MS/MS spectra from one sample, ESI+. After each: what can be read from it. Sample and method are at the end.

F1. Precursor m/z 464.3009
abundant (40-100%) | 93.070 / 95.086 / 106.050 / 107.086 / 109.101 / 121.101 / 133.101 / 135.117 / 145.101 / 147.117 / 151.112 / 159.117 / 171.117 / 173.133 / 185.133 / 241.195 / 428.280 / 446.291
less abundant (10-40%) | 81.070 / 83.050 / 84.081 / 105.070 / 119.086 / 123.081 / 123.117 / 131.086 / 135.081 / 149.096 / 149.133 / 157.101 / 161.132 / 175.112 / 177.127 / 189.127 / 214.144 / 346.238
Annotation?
Ion formula C26H42NO6+; adduct and structure open. (p = 1.00). RT 571 s.
Peak formulas, by exact mass: 81.070: C6H9+; 83.050: C5H7O+; 84.081: C5H10N+; 93.070: C7H9+; 95.086: C7H11+; 105.070: C8H9+; 106.050: C3H8NO3+; 107.086: C8H11+; 109.101: C8H13+; 119.086: C9H11+; 121.101: C9H13+; 123.081: C8H11O+; 123.117: C9H15+; 131.086: C10H11+; 135.081: C9H11O+; 135.117: C10H15+; 147.117: C11H15+; 149.096: C10H13O+; 149.133: C11H17+; 151.112: C10H15O+; 159.117: C12H15+; 161.132: C12H17+; 171.117: C13H15+; 173.133: C13H17+; 175.112: C12H15O+; 177.127: C12H17O+; 185.133: C14H17+; 189.127: C13H17O+; 214.144: C11H20NO3+; 346.238: C21H32NO3+; 428.280: C26H38NO4+; 446.291: C26H40NO5+

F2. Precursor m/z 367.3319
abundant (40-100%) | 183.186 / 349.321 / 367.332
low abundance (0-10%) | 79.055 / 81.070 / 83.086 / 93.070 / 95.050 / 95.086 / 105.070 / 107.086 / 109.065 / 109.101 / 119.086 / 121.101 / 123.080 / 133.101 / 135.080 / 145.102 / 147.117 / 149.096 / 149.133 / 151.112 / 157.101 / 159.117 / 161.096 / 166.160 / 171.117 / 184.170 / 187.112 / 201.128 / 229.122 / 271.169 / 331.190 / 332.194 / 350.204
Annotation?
Tentative composition C22H43N2O2+. (p = 0.90). RT 572 s.
Peak formulas, by exact mass: 79.055: C6H7+; 81.070: C6H9+; 83.086: C6H11+; 93.070: C7H9+; 95.050: C6H7O+; 95.086: C7H11+; 105.070: C8H9+; 107.086: C8H11+; 109.065: C7H9O+; 109.101: C8H13+; 119.086: C9H11+; 121.101: C9H13+; 123.080: C8H11O+; 135.080: C9H11O+; 147.117: C11H15+; 149.096: C10H13O+; 149.133: C11H17+; 151.112: C10H15O+; 159.117: C12H15+; 161.096: C11H13O+; 166.160: C11H20N+; 171.117: C13H15+; 183.186: C11H23N2+; 184.170: C11H22NO+; 187.112: C13H15O+; 201.128: C14H17O+; 349.321: C22H41N2O+; 367.332: precursor

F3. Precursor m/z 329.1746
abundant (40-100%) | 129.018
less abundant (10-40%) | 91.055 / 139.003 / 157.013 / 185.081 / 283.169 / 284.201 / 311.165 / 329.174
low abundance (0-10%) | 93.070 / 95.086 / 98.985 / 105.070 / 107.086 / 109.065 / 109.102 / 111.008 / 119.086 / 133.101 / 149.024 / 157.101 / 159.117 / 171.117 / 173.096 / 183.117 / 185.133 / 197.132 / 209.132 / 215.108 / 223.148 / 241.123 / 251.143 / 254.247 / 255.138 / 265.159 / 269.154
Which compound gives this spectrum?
Ion formula C20H25O4+; adduct and structure open. (p = 0.99). RT 573 s.
Peak formulas, by exact mass: 91.055: C7H7+; 93.070: C7H9+; 95.086: C7H11+; 105.070: C8H9+; 107.086: C8H11+; 109.065: C7H9O+; 111.008: C5H3O3+; 119.086: C9H11+; 129.018: C5H5O4+; 149.024: C8H5O3+; 159.117: C12H15+; 183.117: C14H15+; 185.081: C9H13O4+; 209.132: C16H17+; 215.108: C14H15O2+; 223.148: C17H19+; 241.123: C16H17O2+; 251.143: C18H19O+; 269.154: C18H21O2+; 283.169: C19H23O2+; 311.165: C20H23O3+; 329.174: precursor

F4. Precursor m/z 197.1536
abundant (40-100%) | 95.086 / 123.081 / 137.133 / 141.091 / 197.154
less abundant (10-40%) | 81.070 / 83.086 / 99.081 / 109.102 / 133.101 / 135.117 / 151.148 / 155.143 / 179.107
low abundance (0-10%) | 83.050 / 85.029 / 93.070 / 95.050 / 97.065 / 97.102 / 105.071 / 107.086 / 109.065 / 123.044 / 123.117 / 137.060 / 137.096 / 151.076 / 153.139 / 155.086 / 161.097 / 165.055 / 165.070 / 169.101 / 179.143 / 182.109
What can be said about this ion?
Ion formula C12H21O2+; adduct and structure open. (p = 1.00). RT 574 s.
Peak formulas, by exact mass: 81.070: C6H9+; 83.050: C5H7O+; 83.086: C6H11+; 85.029: C4H5O2+; 93.070: C7H9+; 95.050: C6H7O+; 95.086: C7H11+; 97.065: C6H9O+; 97.102: C7H13+; 99.081: C6H11O+; 105.071: C8H9+; 107.086: C8H11+; 109.065: C7H9O+; 109.102: C8H13+; 123.081: C8H11O+; 123.117: C9H15+; 135.117: C10H15+; 137.096: C9H13O+; 137.133: C10H17+; 141.091: C8H13O2+; 151.148: C11H19+; 155.143: C10H19O+; 179.143: C12H19O+; 197.154: precursor

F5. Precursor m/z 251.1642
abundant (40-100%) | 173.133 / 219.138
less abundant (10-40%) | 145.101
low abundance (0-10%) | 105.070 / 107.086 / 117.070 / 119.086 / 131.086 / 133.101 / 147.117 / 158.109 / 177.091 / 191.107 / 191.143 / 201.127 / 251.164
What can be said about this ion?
C15H23O3+; most likely C15H22O3 as [M+H]+. No structure assigned. (p = 0.96). RT 574 s.
Peak formulas, by exact mass: 131.086: C10H11+; 173.133: C13H17+; 191.143: C13H19O+; 219.138: C14H19O2+; 251.164: precursor
Ranked candidates for C15H22O3 [M+H]+: C=C1C2CCC(C)(C)C1CCC(=O)C2C(=O)OC, p=0.06; 3-(2-adamantyl)-2-(methoxymethyl)prop-2-enoic acid, COCC(=CC1C2CC3CC(C2)CC1C3)C(=O)O, p=0.04; something else, p=0.90

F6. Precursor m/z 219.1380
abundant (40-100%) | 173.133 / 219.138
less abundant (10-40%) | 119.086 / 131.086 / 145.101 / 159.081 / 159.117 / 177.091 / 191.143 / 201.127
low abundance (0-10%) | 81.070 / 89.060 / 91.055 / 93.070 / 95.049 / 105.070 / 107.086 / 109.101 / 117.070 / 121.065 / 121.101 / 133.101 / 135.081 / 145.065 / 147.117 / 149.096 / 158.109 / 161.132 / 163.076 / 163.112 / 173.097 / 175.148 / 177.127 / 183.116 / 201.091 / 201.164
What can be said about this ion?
Ion formula C14H19O2+; adduct and structure open. (p = 1.00). RT 575 s.
Peak formulas, by exact mass: 81.070: C6H9+; 91.055: C7H7+; 93.070: C7H9+; 95.049: C6H7O+; 105.070: C8H9+; 107.086: C8H11+; 109.101: C8H13+; 117.070: C9H9+; 119.086: C9H11+; 121.101: C9H13+; 131.086: C10H11+; 135.081: C9H11O+; 145.065: C10H9O+; 147.117: C11H15+; 149.096: C10H13O+; 159.081: C11H11O+; 159.117: C12H15+; 161.132: C12H17+; 163.076: C10H11O2+; 163.112: C11H15O+; 173.133: C13H17+; 175.148: C13H19+; 177.091: C11H13O2+; 177.127: C12H17O+; 191.143: C13H19O+; 201.127: C14H17O+; 219.138: precursor

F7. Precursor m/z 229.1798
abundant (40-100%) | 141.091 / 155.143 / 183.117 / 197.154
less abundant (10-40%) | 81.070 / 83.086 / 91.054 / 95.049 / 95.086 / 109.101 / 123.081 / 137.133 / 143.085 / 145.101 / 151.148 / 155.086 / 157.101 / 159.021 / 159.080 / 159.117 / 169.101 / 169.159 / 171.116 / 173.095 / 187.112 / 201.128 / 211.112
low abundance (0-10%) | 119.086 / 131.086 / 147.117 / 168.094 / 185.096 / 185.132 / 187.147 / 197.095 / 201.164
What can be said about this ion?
C13H25O3+; most likely C13H24O3 as [M+H]+. No structure assigned. (p = 0.90). RT 575 s.
Peak formulas, by exact mass: 81.070: C6H9+; 83.086: C6H11+; 91.054: C7H7+; 95.049: C6H7O+; 95.086: C7H11+; 109.101: C8H13+; 119.086: C9H11+; 123.081: C8H11O+; 131.086: C10H11+; 137.133: C10H17+; 141.091: C8H13O2+; 147.117: C11H15+; 151.148: C11H19+; 155.143: C10H19O+; 159.117: C12H15+; 169.159: C11H21O+; 197.154: C12H21O2+

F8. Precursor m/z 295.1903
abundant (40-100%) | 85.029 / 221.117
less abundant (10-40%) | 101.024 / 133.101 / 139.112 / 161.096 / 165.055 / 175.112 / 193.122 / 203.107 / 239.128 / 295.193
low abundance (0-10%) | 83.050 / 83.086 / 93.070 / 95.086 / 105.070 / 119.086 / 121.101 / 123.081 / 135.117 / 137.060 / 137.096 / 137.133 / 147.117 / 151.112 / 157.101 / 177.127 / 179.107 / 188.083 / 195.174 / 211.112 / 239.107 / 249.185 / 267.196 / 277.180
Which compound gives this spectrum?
C17H27O4+; most likely C17H26O4 as [M+H]+. No structure assigned. (p = 0.87). RT 575 s.
Peak formulas, by exact mass: 83.086: C6H11+; 85.029: C4H5O2+; 101.024: C4H5O3+; 119.086: C9H11+; 121.101: C9H13+; 137.060: C8H9O2+; 137.096: C9H13O+; 139.112: C9H15O+; 161.096: C11H13O+; 165.055: C9H9O3+; 175.112: C12H15O+; 179.107: C11H15O2+; 193.122: C12H17O2+; 195.174: C13H23O+; 221.117: C13H17O3+; 239.128: C13H19O4+; 249.185: C16H25O2+; 295.193: precursor

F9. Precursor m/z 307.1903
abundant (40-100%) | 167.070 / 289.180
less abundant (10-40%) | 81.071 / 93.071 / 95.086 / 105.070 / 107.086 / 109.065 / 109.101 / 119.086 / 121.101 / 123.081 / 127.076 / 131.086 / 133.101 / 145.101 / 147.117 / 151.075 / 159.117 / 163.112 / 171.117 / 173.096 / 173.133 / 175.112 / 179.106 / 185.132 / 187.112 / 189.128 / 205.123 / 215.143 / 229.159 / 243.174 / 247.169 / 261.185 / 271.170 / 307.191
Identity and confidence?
Ion formula C18H27O4+; adduct and structure open. (p = 1.00). RT 576 s.
Peak formulas, by exact mass: 81.071: C6H9+; 93.071: C7H9+; 95.086: C7H11+; 105.070: C8H9+; 107.086: C8H11+; 109.065: C7H9O+; 109.101: C8H13+; 119.086: C9H11+; 121.101: C9H13+; 123.081: C8H11O+; 127.076: C7H11O2+; 131.086: C10H11+; 147.117: C11H15+; 151.075: C9H11O2+; 159.117: C12H15+; 163.112: C11H15O+; 167.070: C9H11O3+; 171.117: C13H15+; 173.133: C13H17+; 175.112: C12H15O+; 179.106: C11H15O2+; 185.132: C14H17+; 187.112: C13H15O+; 189.128: C13H17O+; 205.123: C13H17O2+; 215.143: C15H19O+; 229.159: C16H21O+; 243.174: C17H23O+; 247.169: C16H23O2+; 261.185: C17H25O2+; 271.170: C18H23O2+; 289.180: C18H25O3+; 307.191: precursor

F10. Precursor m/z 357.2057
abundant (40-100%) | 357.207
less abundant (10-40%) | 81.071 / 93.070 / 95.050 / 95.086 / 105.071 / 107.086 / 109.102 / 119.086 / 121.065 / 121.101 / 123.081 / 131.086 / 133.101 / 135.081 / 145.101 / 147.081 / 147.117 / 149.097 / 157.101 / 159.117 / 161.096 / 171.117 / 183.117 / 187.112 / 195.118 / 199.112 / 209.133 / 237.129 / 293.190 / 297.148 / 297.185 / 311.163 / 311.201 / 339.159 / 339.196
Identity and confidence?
Ion formula C22H29O4+; adduct and structure open. (p = 0.98). RT 578 s.
Peak formulas, by exact mass: 81.071: C6H9+; 93.070: C7H9+; 95.050: C6H7O+; 95.086: C7H11+; 105.071: C8H9+; 107.086: C8H11+; 109.102: C8H13+; 119.086: C9H11+; 121.065: C8H9O+; 121.101: C9H13+; 123.081: C8H11O+; 131.086: C10H11+; 135.081: C9H11O+; 147.081: C10H11O+; 147.117: C11H15+; 149.097: C10H13O+; 159.117: C12H15+; 161.096: C11H13O+; 171.117: C13H15+; 183.117: C14H15+; 187.112: C13H15O+; 195.118: C15H15+; 199.112: C14H15O+; 209.133: C16H17+; 293.190: C21H25O+; 297.148: C19H21O3+; 297.185: C20H25O2+; 311.201: C21H27O2+; 339.196: C22H27O3+; 357.207: precursor

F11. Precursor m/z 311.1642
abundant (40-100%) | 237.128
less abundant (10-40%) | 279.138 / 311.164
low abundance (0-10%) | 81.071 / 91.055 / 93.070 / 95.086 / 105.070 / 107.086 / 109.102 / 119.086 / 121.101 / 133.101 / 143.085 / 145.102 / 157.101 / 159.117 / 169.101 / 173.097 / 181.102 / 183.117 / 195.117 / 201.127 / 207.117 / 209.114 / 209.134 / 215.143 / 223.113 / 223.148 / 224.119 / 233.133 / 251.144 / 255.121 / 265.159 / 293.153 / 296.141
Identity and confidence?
Ion formula C20H23O3+; adduct and structure open. (p = 1.00) Co-elutes with F10, which gives this ion as a fragment: possibly formed in the source. RT 579 s.
Peak formulas, by exact mass: 237.128: C17H17O+; 251.144: C18H19O+; 279.138: C19H19O2+; 311.164: precursor

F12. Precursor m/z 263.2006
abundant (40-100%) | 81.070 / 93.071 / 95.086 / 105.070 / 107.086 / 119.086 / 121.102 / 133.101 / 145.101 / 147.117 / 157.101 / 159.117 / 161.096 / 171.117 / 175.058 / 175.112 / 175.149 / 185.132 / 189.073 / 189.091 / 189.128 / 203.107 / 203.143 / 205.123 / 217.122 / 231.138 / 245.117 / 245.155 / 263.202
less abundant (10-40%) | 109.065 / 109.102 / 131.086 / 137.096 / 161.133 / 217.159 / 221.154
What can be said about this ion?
Ion formula C17H27O2+; adduct and structure open. (p = 0.99). RT 579 s.
Peak formulas, by exact mass: 81.070: C6H9+; 93.071: C7H9+; 95.086: C7H11+; 105.070: C8H9+; 107.086: C8H11+; 109.065: C7H9O+; 109.102: C8H13+; 119.086: C9H11+; 121.102: C9H13+; 131.086: C10H11+; 137.096: C9H13O+; 147.117: C11H15+; 159.117: C12H15+; 161.096: C11H13O+; 161.133: C12H17+; 175.112: C12H15O+; 175.149: C13H19+; 185.132: C14H17+; 189.128: C13H17O+; 203.143: C14H19O+; 205.123: C13H17O2+; 217.159: C15H21O+; 221.154: C14H21O2+; 263.202: precursor

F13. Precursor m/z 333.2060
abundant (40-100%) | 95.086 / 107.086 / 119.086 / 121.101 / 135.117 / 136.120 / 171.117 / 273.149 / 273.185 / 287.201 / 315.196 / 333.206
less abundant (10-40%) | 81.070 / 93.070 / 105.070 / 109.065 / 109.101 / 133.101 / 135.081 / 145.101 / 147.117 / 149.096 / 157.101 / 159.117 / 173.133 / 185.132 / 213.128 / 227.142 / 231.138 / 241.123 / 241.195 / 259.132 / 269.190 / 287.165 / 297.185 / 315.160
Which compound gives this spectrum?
Ion formula C20H29O4+; adduct and structure open. (p = 1.00). RT 580 s.
Peak formulas, by exact mass: 81.070: C6H9+; 93.070: C7H9+; 95.086: C7H11+; 105.070: C8H9+; 107.086: C8H11+; 109.065: C7H9O+; 109.101: C8H13+; 119.086: C9H11+; 121.101: C9H13+; 135.081: C9H11O+; 135.117: C10H15+; 147.117: C11H15+; 149.096: C10H13O+; 159.117: C12H15+; 171.117: C13H15+; 173.133: C13H17+; 185.132: C14H17+; 213.128: C15H17O+; 241.195: C18H25+; 273.149: C17H21O3+; 273.185: C18H25O2+; 287.165: C18H23O3+; 287.201: C19H27O2+; 297.185: C20H25O2+; 315.196: C20H27O3+; 333.206: precursor

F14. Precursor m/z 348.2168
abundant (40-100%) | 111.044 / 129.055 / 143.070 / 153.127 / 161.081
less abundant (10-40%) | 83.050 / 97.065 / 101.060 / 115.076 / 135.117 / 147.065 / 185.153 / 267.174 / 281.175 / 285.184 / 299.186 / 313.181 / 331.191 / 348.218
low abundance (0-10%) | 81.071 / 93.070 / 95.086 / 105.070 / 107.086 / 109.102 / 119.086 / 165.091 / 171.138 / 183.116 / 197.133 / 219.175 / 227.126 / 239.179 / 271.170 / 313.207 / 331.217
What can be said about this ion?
Ion formula C20H30NO4+; adduct and structure open. (p = 0.99). RT 580 s.
Peak formulas, by exact mass: 81.071: C6H9+; 83.050: C5H7O+; 93.070: C7H9+; 95.086: C7H11+; 97.065: C6H9O+; 101.060: C5H9O2+; 105.070: C8H9+; 107.086: C8H11+; 109.102: C8H13+; 111.044: C6H7O2+; 115.076: C6H11O2+; 129.055: C6H9O3+; 135.117: C10H15+; 143.070: C7H11O3+; 147.065: C6H11O4+; 153.127: C10H17O+; 161.081: C7H13O4+; 165.091: C10H13O2+; 171.138: C10H19O2+; 183.116: C14H15+; 185.153: C11H21O2+; 219.175: C15H23O+; 271.170: C18H23O2+; 281.175: C16H25O4+; 313.181: C20H25O3+; 331.191: C20H27O4+; 348.218: precursor

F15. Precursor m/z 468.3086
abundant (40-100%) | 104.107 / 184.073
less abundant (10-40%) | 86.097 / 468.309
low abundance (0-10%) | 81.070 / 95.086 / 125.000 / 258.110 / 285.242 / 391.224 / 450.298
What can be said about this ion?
Fragments are those of a lysophosphatidylcholine. Mass fits LPC 14:0, C22H46NO7P, as [M+H]+. RT 583 s.
Peak formulas, by exact mass: 86.097: C5H12N+; 104.107: C5H14NO+; 125.000: C2H6O4P+; 184.073: C5H15NO4P+; 450.298: C22H45NO6P+; 468.309: precursor

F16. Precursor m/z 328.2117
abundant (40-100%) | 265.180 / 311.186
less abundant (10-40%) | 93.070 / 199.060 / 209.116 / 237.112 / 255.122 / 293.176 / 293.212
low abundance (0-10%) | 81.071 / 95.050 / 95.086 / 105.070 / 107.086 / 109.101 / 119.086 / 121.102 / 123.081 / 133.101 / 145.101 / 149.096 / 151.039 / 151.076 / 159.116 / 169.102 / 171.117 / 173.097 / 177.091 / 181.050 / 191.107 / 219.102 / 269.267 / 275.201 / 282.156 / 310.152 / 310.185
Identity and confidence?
C17H30NO5+; most likely C17H26O5 as [M+NH4]+. No structure assigned. (p = 0.94). RT 584 s.
Peak formulas, by exact mass: 81.071: C6H9+; 93.070: C7H9+; 95.050: C6H7O+; 95.086: C7H11+; 105.070: C8H9+; 107.086: C8H11+; 109.101: C8H13+; 119.086: C9H11+; 121.102: C9H13+; 123.081: C8H11O+; 149.096: C10H13O+; 151.039: C8H7O3+; 151.076: C9H11O2+; 159.116: C12H15+; 169.102: C13H13+; 171.117: C13H15+; 177.091: C11H13O2+; 199.060: C9H11O5+; 265.180: C16H25O3+; 293.176: C17H25O4+; 311.186: C17H27O5+

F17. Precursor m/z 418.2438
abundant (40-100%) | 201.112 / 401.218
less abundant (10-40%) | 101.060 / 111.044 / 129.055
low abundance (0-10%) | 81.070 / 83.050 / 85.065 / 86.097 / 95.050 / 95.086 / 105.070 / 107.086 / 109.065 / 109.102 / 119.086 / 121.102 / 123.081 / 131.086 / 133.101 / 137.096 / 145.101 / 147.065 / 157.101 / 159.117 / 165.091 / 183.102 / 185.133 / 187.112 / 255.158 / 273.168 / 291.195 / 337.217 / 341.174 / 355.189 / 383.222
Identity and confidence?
Ion formula C20H36NO8+; adduct and structure open. (p = 1.00). RT 585 s.
Peak formulas, by exact mass: 83.050: C5H7O+; 95.086: C7H11+; 101.060: C5H9O2+; 107.086: C8H11+; 111.044: C6H7O2+; 119.086: C9H11+; 129.055: C6H9O3+; 147.065: C6H11O4+; 183.102: C10H15O3+; 201.112: C10H17O4+; 401.218: C20H33O8+

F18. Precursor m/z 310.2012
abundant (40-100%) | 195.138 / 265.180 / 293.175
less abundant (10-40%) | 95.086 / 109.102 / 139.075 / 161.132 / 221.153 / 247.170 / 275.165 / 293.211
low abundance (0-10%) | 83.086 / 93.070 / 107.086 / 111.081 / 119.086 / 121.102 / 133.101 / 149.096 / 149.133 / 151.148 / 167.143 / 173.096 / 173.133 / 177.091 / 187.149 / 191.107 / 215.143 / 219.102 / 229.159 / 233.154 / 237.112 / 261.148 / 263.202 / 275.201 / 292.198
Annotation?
Ion formula C17H28NO4+; adduct and structure open. (p = 1.00). RT 586 s.
Peak formulas, by exact mass: 83.086: C6H11+; 93.070: C7H9+; 95.086: C7H11+; 107.086: C8H11+; 109.102: C8H13+; 111.081: C7H11O+; 119.086: C9H11+; 121.102: C9H13+; 139.075: C8H11O2+; 149.096: C10H13O+; 149.133: C11H17+; 151.148: C11H19+; 161.132: C12H17+; 173.133: C13H17+; 177.091: C11H13O2+; 187.149: C14H19+; 191.107: C12H15O2+; 195.138: C12H19O2+; 215.143: C15H19O+; 221.153: C14H21O2+; 229.159: C16H21O+; 233.154: C15H21O2+; 237.112: C13H17O4+; 247.170: C16H23O2+; 261.148: C16H21O3+; 265.180: C16H25O3+; 275.165: C17H23O3+; 293.175: C17H25O4+

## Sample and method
Source given for the study: environmental samples
Instrument: Q Exactive
Preparation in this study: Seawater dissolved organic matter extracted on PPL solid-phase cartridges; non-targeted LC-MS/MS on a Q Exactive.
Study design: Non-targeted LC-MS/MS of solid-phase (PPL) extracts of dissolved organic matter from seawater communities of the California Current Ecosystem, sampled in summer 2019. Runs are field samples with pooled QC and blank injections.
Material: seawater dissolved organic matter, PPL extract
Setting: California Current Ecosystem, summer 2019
Extract: PPL solid-phase extraction
Dataset: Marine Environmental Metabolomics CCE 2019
